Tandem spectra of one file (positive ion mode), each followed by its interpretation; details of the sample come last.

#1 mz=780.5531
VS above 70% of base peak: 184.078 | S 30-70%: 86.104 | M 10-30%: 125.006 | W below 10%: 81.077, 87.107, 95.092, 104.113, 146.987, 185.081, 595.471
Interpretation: Composition C42H80NNaO8P+; not identified further. This ion alone may not settle the call. Observed at 5.2 min.
Fragment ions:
184.078: C12H10NO+

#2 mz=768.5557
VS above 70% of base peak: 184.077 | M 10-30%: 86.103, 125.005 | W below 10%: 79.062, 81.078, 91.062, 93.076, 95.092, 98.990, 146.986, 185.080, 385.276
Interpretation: C43H79NO8P+; most likely C43H78NO8P as [M+H]+. No structure assigned. Likely class: Glycerophospholipids. Observed at 5.3 min.
Fragment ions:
184.077: C12H10NO+

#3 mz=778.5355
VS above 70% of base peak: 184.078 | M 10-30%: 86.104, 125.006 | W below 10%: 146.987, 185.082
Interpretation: C44H77NO8P+; most likely C44H76NO8P as [M+H]+. No structure assigned. Observed at 5.3 min.
Fragment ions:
184.078: C12H10NO+

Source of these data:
Organism: Mus musculus
MS platform: impact
Material: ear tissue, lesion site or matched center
Extract: organic (dichloromethane:methanol 3:1)
Time: 8 weeks post-infection
Treatment: Leishmania major infection
Project: Leishmania major ear infection Apr 2017
Accession: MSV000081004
